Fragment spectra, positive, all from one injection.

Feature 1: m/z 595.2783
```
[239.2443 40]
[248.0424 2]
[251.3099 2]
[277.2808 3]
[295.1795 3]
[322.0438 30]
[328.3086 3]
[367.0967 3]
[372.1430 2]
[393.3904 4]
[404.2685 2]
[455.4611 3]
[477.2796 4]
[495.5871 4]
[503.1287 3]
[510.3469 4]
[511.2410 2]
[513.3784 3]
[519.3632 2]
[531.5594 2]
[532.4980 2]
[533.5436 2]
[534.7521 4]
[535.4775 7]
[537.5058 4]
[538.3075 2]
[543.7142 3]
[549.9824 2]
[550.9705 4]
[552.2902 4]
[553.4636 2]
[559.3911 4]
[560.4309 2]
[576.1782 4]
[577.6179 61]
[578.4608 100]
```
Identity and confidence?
No annotation. RT 2255 s.

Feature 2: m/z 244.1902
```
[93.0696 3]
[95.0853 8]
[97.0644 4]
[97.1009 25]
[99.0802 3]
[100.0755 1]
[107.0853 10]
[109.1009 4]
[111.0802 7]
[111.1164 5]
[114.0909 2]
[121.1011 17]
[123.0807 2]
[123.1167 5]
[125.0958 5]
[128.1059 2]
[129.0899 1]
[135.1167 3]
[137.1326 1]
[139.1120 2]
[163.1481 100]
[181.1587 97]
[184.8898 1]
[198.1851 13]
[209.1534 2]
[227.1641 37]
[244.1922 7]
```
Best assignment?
Composition C13H26NO3+; not identified further. Estimated probability 1.00. RT 1681 s.
Assigned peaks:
- 95.0853 = C7H11+
- 97.1009 = C7H13+
- 107.0853 = C8H11+
- 111.0802 = C7H11O+
- 111.1164 = C8H15+
- 121.1011 = C9H13+
- 123.1167 = C9H15+
- 125.0958 = C8H13O+
- 163.1481 = C12H19+
- 181.1587 = C12H21O+
- 198.1851 = C12H24NO+
- 227.1641 = C13H23O3+
- 244.1922 = C13H26NO3+ precursor

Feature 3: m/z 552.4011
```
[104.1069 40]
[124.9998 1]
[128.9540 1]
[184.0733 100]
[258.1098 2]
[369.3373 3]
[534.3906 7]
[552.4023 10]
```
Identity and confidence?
Fragments are those of a lysophosphatidylcholine. Mass fits LPC 20:0, C28H58NO7P, as [M+H]+. RT 1736 s.
Assigned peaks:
- 104.1069 = C5H14NO+
- 184.0733 = C5H15NO4P+
- 534.3906 = C28H57NO6P+
- 552.4023 = C28H59NO7P+ precursor

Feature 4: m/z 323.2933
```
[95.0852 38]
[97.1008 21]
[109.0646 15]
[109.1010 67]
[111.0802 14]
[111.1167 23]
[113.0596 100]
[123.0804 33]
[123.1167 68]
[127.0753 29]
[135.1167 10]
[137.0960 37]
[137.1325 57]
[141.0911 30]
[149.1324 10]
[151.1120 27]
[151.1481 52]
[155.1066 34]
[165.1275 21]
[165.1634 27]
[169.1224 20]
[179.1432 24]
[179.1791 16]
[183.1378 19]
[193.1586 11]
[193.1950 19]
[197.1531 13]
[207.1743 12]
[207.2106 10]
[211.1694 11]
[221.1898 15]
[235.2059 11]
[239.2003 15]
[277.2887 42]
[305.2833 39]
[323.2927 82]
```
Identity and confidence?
Ion C21H39O2+, likely [M+H]+ of C21H38O2; structure open. Estimated probability 0.81. RT 1660 s.
Possible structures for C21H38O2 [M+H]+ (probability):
- 3-Hexadecyl-5-methylfuran-2(5H)-one, CCCCCCCCCCCCCCCCC1=CC(C)OC1=O (0.16)
- not listed (0.84)
Assigned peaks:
- 95.0852 = C7H11+
- 97.1008 = C7H13+
- 109.0646 = C7H9O+
- 109.1010 = C8H13+
- 111.0802 = C7H11O+
- 111.1167 = C8H15+
- 113.0596 = C6H9O2+
- 123.0804 = C8H11O+
- 123.1167 = C9H15+
- 127.0753 = C7H11O2+
- 135.1167 = C10H15+
- 137.0960 = C9H13O+
- 137.1325 = C10H17+
- 141.0911 = C8H13O2+
- 149.1324 = C11H17+
- 151.1120 = C10H15O+
- 151.1481 = C11H19+
- 155.1066 = C9H15O2+
- 165.1275 = C11H17O+
- 165.1634 = C12H21+
- 169.1224 = C10H17O2+
- 179.1432 = C12H19O+
- 179.1791 = C13H23+
- 183.1378 = C11H19O2+
- 193.1586 = C13H21O+
- 193.1950 = C14H25+
- 197.1531 = C12H21O2+
- 207.1743 = C14H23O+
- 207.2106 = C15H27+
- 211.1694 = C13H23O2+
- 221.1898 = C15H25O+
- 235.2059 = C16H27O+
- 239.2003 = C15H27O2+
- 277.2887 = C20H37+
- 305.2833 = C21H37O+
- 323.2927 = C21H39O2+ precursor

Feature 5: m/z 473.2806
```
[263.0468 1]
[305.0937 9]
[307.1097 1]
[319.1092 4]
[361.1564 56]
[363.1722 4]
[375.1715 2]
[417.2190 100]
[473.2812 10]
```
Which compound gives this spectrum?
Ion C28H42O4P+, likely [M+H]+ of C28H41O4P; structure open. Estimated probability 0.92. RT 1724 s.
Possible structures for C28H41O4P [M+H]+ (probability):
- CC(C)(C)c1cc2c(c(C(C)(C)C)c1)OP(=O)(O)Oc1c-2cc(C(C)(C)C)cc1C(C)(C)C (0.49)
- CCCc1cc2c(c(C(C)(C)C)c1)OP(=O)(O)Oc1c(cc(CCC)cc1C(C)(C)C)CC2 (0.03)
- not listed (0.48)
Assigned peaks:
- 305.0937 = C16H18O4P+
- 361.1564 = C20H26O4P+
- 417.2190 = C24H34O4P+
- 473.2812 = C28H42O4P+ precursor

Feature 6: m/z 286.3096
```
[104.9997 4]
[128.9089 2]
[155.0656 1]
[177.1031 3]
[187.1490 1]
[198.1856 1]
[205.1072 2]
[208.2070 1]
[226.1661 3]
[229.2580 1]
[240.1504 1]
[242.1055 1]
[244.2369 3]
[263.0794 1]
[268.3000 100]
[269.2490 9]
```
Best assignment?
Composition C18H40NO+; not identified further. Estimated probability 0.96. RT 1794 s.
Assigned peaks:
- 268.3000 = C18H38N+

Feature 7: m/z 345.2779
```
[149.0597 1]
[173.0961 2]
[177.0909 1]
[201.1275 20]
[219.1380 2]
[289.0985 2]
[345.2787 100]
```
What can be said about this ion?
Composition C23H37O2+; not identified further. Estimated probability 0.97. RT 1799 s.
Assigned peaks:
- 149.0597 = C9H9O2+
- 173.0961 = C12H13O+
- 201.1275 = C14H17O+
- 219.1380 = C14H19O2+
- 345.2787 = C23H37O2+ precursor

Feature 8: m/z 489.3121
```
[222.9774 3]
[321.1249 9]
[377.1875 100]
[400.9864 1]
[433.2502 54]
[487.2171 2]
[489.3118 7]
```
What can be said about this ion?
Ion C29H46O4P+, likely [M+H]+ of C29H45O4P; structure open. Estimated probability 0.92. RT 1886 s.
Possible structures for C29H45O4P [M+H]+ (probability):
- bis(2,4-ditert-butylphenyl) methyl phosphate, COP(=O)(Oc1ccc(C(C)(C)C)cc1C(C)(C)C)Oc1ccc(C(C)(C)C)cc1C(C)(C)C (0.37)
- not listed (0.63)
Assigned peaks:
- 321.1249 = C17H22O4P+
- 377.1875 = C21H30O4P+
- 433.2502 = C25H38O4P+
- 489.3118 = C29H46O4P+ precursor

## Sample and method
Species: Homo sapiens
MS platform: LTQ Orbitrap Velos
Preparation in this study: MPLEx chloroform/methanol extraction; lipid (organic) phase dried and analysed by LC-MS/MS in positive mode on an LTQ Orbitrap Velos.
Run details: material: Calu-3 2B4 cells; time: 0 hours; method: lipidomics, positive mode; treatment: MERS-CoV expressing RFP infection
Project: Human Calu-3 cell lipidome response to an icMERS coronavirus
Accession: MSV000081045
